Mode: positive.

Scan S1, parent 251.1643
(81.0701,26) [C6H9+] (85.0649,71) (93.0699,32) [C7H9+] (95.0856,26) [C7H11+] (99.0441,36) (105.0699,52) [C8H9+] (107.0855,26) [C8H11+] (109.0649,20) [C7H9O+] (111.0805,16) [C7H11O+] (113.0597,22) (119.0855,34) [C9H11+] (121.1012,18) (123.0804,36) (131.0856,26) [C10H11+] (133.1013,61) (135.0805,18) [C9H11O+] (145.1012,31) [C11H13+] (147.1169,35) [C11H15+] (149.0962,19) (151.1119,14) (155.0856,14) (157.1013,34) [C12H13+ (loss of C3H10O3)] (159.1170,20) [C12H15+ (loss of C3H8O3)] (171.1169,17) [C13H15+ (loss of C2H8O3)] (173.0964,14) [C12H13O+ (loss of C3H10O2)] (173.1326,67) [C13H17+ (loss of C2H6O3)] (175.1119,74) [C12H15O+ (loss of C3H8O2)] (187.1481,22) [C14H19+ (loss of CH2O2 + H2O)] (191.1431,29) [C13H19O+ (loss of C2H4O2)] (193.1225,27) [C12H17O2+ (loss of C3H6O)] (197.1325,53) [C15H17+ (loss of 3 H2O)] (205.1587,13) [C14H21O+ (loss of CH2O2)] (209.1173,48) (215.1432,61) [C15H19O+ (loss of 2 H2O)] (233.1537,100) [C15H21O2+ (loss of H2O)] (251.1644,37) [precursor]
Assignment: Level 3: related to the [M+H]+ ion of parthenolide, C=C1C(=O)OC2C1CCC(C)=CCCC1(C)OC21, with +H2 (+2.0157 Da). Ion C15H23O3+, neutral C15H22O3. The scaffold is a hypothesis. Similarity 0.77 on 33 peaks. Retention time: 520 s.

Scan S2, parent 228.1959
(79.0544,7) [C6H7+] (81.0700,29) [C6H9+] (83.0857,8) [C6H11+] (84.0809,3) [C5H10N+] (85.0649,2) [C5H9O+] (91.0542,7) [C7H7+] (93.0699,8) [C7H9+] (95.0855,40) [C7H11+] (97.0648,6) [C6H9O+] (97.1012,3) [C7H13+] (98.0965,2) [C6H12N+] (99.0805,2) [C6H11O+] (100.0758,2) [C5H10NO+] (105.0699,8) [C8H9+] (107.0856,4) [C8H11+] (109.1012,9) [C8H13+] (111.0805,3) [C7H11O+] (114.0913,2) [C6H12NO+] (119.0856,14) [C9H11+] (121.1012,3) (123.0804,2) (128.0706,2) [C6H10NO2+] (133.1012,14) (135.1168,7) [C10H15+ (loss of C3H11NO2)] (137.0962,2) (137.1326,3) [C10H17+ (loss of C3H9NO2)] (149.1325,2) [C11H17+ (loss of C2H9NO2)] (161.1326,23) [C12H17+ (loss of CH9NO2)] (166.1593,1) (175.1483,3) [C13H19+ (loss of 2 H2O + NH3)] (178.1590,6) [C12H20N+ (loss of CH6O2)] (179.1431,8) [C12H19O+ (loss of CH7NO)] (193.1585,1) (196.1696,27) [C12H22NO+ (loss of CH4O)] (211.1694,14) [C13H23O2+ (loss of NH3)] (228.1960,100) [precursor]
Assignment: Composition C13H26NO2+; not identified further. Retention time: 519 s.

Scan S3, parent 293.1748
(79.0544,16) [C6H7+] (81.0701,53) [C6H9+] (85.0649,17) [C5H9O+] (93.0699,28) [C7H9+] (95.0492,21) [C6H7O+] (95.0856,37) [C7H11+] (99.0441,87) [C5H7O2+] (105.0699,23) [C8H9+] (107.0856,36) [C8H11+] (109.0649,71) [C7H9O+] (109.1012,19) [C8H13+] (111.0805,19) [C7H11O+] (119.0856,32) [C9H11+] (121.1013,23) (123.0804,59) (133.1012,28) (135.0804,22) [C9H11O+] (137.0962,56) [C9H13O+] (145.1013,21) [C11H13+] (147.0805,16) [C10H11O+] (147.1170,19) [C11H15+] (149.0965,19) (151.1119,25) [C10H15O+] (153.0912,17) [C9H13O2+] (159.1168,19) [C12H15+] (165.0911,63) [C10H13O2+] (166.0989,28) [C10H14O2+•] (173.1325,15) [C13H17+] (175.1120,20) [C12H15O+] (183.1017,100) [C10H15O3+] (215.1433,21) [C15H19O+ (loss of C2H6O3)] (229.1062,24) (233.1540,16) [C15H21O2+ (loss of C2H4O2)] (257.1537,27) [C17H21O2+ (loss of 2 H2O)] (275.1646,38) [C17H23O3+ (loss of H2O)] (293.1744,37) [precursor]
Assignment: Composition C17H25O4+; not identified further. Retention time: 520 s.

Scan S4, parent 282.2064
(79.0544,2) (81.0701,10) [C6H9+] (91.0543,3) (93.0699,2) (95.0858,3) (96.0808,12) [C6H10N+] (98.0965,10) [C6H12N+] (105.0698,2) (107.0855,3) (109.0649,2) (109.1012,2) (114.0914,13) [C6H12NO+] (115.0543,3) (121.1012,2) (123.1168,3) (126.0914,17) [C7H12NO+] (133.1013,5) (151.1118,33) [C10H15O+] (152.1064,2) (229.1588,2) (236.2008,5) [C15H26NO+ (loss of CH2O2)] (247.1330,2) (247.1693,7) [C16H23O2+ (loss of H2O + NH3)] (264.1959,100) [C16H26NO2+ (loss of H2O)] (265.1445,3) (265.1788,2) (282.2053,18) [precursor]
Assignment: Composition C16H28NO3+; not identified further. Retention time: 524 s.

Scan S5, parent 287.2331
(81.0701,6) [C6H9+] (83.0492,2) (85.0649,3) (93.0699,3) (95.0492,2) (95.0855,4) [C7H11+] (99.0441,5) [C5H7O2+] (100.0758,11) [C5H10NO+] (105.0702,2) (107.0856,7) [C8H11+] (109.0648,3) (109.1013,3) (111.0442,17) [C6H7O2+] (112.0474,9) (113.0597,4) [C6H9O2+] (114.0914,16) [C6H12NO+] (119.0856,3) (121.1012,4) (123.0806,2) (123.1168,3) (130.1591,61) [C8H20N+] (133.1012,3) (135.0805,5) [C9H11O+] (135.1166,2) (145.1013,3) (156.1385,100) [C9H18NO+] (157.1015,3) (159.1170,3) (160.1205,3) (163.0755,5) (167.1066,3) (220.1417,4) (234.1573,3) (238.1520,3) (269.1551,4) (287.2326,17) [precursor]
Assignment: Ion C15H31N2O3+, likely [M+H]+ of C15H30N2O3; structure open. Retention time: 526 s.

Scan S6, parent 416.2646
(81.0701,5) [C6H9+] (85.0649,6) [C5H9O+] (93.0700,6) [C7H9+] (95.0492,11) [C6H7O+] (95.0855,6) [C7H11+] (97.0649,4) (99.0441,8) [C5H7O2+] (105.0701,3) (107.0856,24) [C8H11+] (109.0650,7) [C7H9O+] (109.1012,4) [C8H13+] (111.0805,15) [C7H11O+] (119.0856,4) (121.1012,4) (123.0805,5) (123.1169,49) [C9H15+] (125.0959,4) [C8H13O+] (127.0753,3) (127.1118,27) [C8H15O+] (133.1013,7) (135.0802,3) (137.0960,3) (139.0754,3) (149.0962,5) (151.0758,4) [C9H11O2+] (151.1118,13) [C10H15O+] (153.0911,100) [C9H13O2+] (155.1068,16) [C9H15O2+] (165.0908,3) (167.1070,6) [C10H15O2+] (169.1224,18) [C10H17O2+] (171.1017,46) [C9H15O3+] (183.1017,5) [C10H15O3+] (191.1067,3) (209.1170,4) (349.2010,3)
Assignment: Ion C21H38NO7+, likely [M+NH4]+ of C21H34O7; structure open. Retention time: 525 s.

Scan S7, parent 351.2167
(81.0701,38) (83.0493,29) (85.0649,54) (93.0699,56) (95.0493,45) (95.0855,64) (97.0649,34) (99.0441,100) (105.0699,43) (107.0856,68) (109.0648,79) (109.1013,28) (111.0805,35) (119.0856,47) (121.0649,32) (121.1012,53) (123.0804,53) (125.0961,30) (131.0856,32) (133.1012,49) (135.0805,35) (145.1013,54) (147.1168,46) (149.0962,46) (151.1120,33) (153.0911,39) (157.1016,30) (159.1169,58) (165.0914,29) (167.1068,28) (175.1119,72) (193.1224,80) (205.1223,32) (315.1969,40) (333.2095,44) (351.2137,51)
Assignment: No annotation. Retention time: 525 s.

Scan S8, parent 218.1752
(100.0757,12) [C5H10NO+] (118.0863,9) [C5H12NO2+] (156.1385,100) [C9H18NO+ (loss of C2H6O2)] (174.1490,32) [C9H20NO2+ (loss of C2H4O)] (200.1651,4) (218.1756,10) [precursor]
Assignment: Composition C11H24NO3+; not identified further. Retention time: 521 s.

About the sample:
Source given for the study: environmental samples
Instrument: Q Exactive
Study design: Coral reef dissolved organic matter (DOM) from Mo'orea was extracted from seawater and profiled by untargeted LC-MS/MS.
Material: seawater DOM (PPL extract)
Method: Q Exactive LC-MS/MS, PPL extract
Setting: coral reef, Mo'orea
Title: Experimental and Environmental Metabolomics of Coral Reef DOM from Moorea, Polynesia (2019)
